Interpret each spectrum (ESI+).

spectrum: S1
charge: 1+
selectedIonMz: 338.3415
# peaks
69.0695;99 C5H9+
71.0852;89 C5H11+
81.0695;114 C6H9+
83.0852;211 C6H11+
85.1008;71 C6H13+
95.0851;183 C7H11+
97.1008;290 C7H13+
100.0754;98 C5H10NO+
109.1008;152 C8H13+
111.0801;105 C7H11O+
111.1164;201 C8H15+
114.0910;166 C6H12NO+
121.1009;135 C9H13+
123.1165;101 C9H15+
125.0958;95 C8H13O+
125.1322;73 C9H17+
128.1067;150 C7H14NO+
135.1166;209 C10H15+
139.1116;85 C9H15O+ (C13H29N lost)
142.1223;119 C8H16NO+ (C14H28 lost)
149.1322;170 C11H17+ (C11H27NO lost)
153.1272;79 C10H17O+ (C12H27N lost)
156.1379;82 C9H18NO+ (C13H26 lost)
163.1479;112 C12H19+ (C10H25NO lost)
177.1635;85 C13H21+ (C9H23NO lost)
303.3041;463 C22H39+ (H2O + NH3 lost)
321.3145;452 C22H41O+ (NH3 lost)
338.3411;999 precursor
Interpretation: Likely formula C22H43NO ([M+H]+, ion C22H44NO+). Class: Fatty Acyls. Retention time: 12.2 min.

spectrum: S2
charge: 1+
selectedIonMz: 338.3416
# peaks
69.0694;92 C5H9+
71.0851;87 C5H11+
81.0695;125 C6H9+
83.0851;242 C6H11+
85.1006;70 C6H13+
95.0851;174 C7H11+
97.1007;293 C7H13+
100.0753;109 C5H10NO+
109.1008;158 C8H13+
111.0801;90 C7H11O+
111.1165;218 C8H15+
114.0909;183 C6H12NO+
121.1006;112 C9H13+
123.1165;114 C9H15+
125.0958;71 C8H13O+
125.1323;92 C9H17+
128.1065;142 C7H14NO+
135.1165;169 C10H15+
139.1113;85 C9H15O+ (C13H29N lost)
142.1222;115 C8H16NO+ (C14H28 lost)
149.1321;179 C11H17+ (C11H27NO lost)
156.1378;98 C9H18NO+ (C13H26 lost)
163.1477;143 C12H19+ (C10H25NO lost)
184.1691;77 C11H22NO+ (C11H22 lost)
212.2003;78 C13H26NO+ (C9H18 lost)
303.3037;483 C22H39+ (H2O + NH3 lost)
321.3144;396 C22H41O+ (NH3 lost)
338.3406;999 precursor
Interpretation: Likely formula C22H43NO ([M+H]+, ion C22H44NO+). Class: Fatty Acyls. Retention time: 12.2 min.

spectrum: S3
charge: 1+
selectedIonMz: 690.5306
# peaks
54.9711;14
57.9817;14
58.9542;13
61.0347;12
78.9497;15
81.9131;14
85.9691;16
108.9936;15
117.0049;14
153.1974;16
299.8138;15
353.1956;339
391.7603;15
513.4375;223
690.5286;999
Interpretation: No confident match or formula. Retention time: 12.3 min.

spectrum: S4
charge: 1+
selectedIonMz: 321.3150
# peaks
57.0695;21 C4H9+
67.0538;21 C5H7+
69.0695;78 C5H9+
71.0851;31 C5H11+
81.0694;82 C6H9+
83.0851;140 C6H11+
85.1007;27 C6H13+
95.0851;121 C7H11+
97.0643;25 C6H9O+
97.1007;173 C7H13+
99.0800;17 C6H11O+
107.0850;16 C8H11+
109.1007;104 C8H13+
111.0800;32 C7H11O+
111.1163;106 C8H15+
121.1008;43 C9H13+
123.1164;73 C9H15+ (C13H26O lost)
125.0956;18 C8H13O+ (C14H28 lost)
125.1320;35 C9H17+ (C13H24O lost)
135.1164;61 C10H15+ (C12H26O lost)
137.1320;41 C10H17+ (C12H24O lost)
149.1321;49 C11H17+ (C11H24O lost)
151.1476;23 C11H19+ (C11H22O lost)
163.1476;30 C12H19+ (C10H22O lost)
177.1633;18 C13H21+ (C9H20O lost)
303.3039;176 C22H39+ (H2O lost)
304.3072;53
321.3140;999 precursor
Interpretation: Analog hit: FA 18:1 | [M+H-H2O]+ | delta +56.0626 | +C4H8. Ion formula C22H41O+. Most simply C4H8 more (longer chain), position undetermined. The formula is firmer than the structure. Retention time: 12.0 min.

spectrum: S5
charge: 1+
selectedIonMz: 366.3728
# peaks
69.0695;154 C5H9+
71.0851;119 C5H11+
81.0695;180 C6H9+
83.0851;316 C6H11+
85.1007;127 C6H13+
95.0851;259 C7H11+
97.1008;422 C7H13+
100.0752;155 C5H10NO+
109.1008;219 C8H13+
111.0800;127 C7H11O+
111.1164;290 C8H15+
114.0909;225 C6H12NO+
121.1008;169 C9H13+
123.1165;161 C9H15+
125.0958;122 C8H13O+
125.1322;114 C9H17+
128.1066;190 C7H14NO+
135.1165;254 C10H15+
139.1115;110 C9H15O+
142.1223;158 C8H16NO+
149.1321;235 C11H17+
156.1379;120 C9H18NO+
163.1477;158 C12H19+
170.1536;105 C10H20NO+ (C14H28 lost)
177.1634;118 C13H21+ (C11H27NO lost)
331.3352;527 C24H43+ (H2O + NH3 lost)
349.3457;474 C24H45O+ (NH3 lost)
366.3723;999 precursor
Interpretation: Likely formula C24H47NO ([M+H]+, ion C24H48NO+). Class: Fatty Acyls. Retention time: 13.2 min.

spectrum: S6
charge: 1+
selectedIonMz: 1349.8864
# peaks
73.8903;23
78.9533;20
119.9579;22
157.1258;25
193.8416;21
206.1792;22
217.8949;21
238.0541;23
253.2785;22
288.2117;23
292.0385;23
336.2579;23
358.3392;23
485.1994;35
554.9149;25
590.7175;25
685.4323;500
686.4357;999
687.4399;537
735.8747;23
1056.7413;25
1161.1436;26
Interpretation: No confident match or formula. Retention time: 12.6 min.

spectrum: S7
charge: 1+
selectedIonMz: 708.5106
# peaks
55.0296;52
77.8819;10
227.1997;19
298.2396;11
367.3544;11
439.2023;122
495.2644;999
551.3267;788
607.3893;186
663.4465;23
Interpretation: Unknown. Retention time: 12.6 min.

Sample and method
Instrument: Q Exactive
Sample: run type: blank
Title: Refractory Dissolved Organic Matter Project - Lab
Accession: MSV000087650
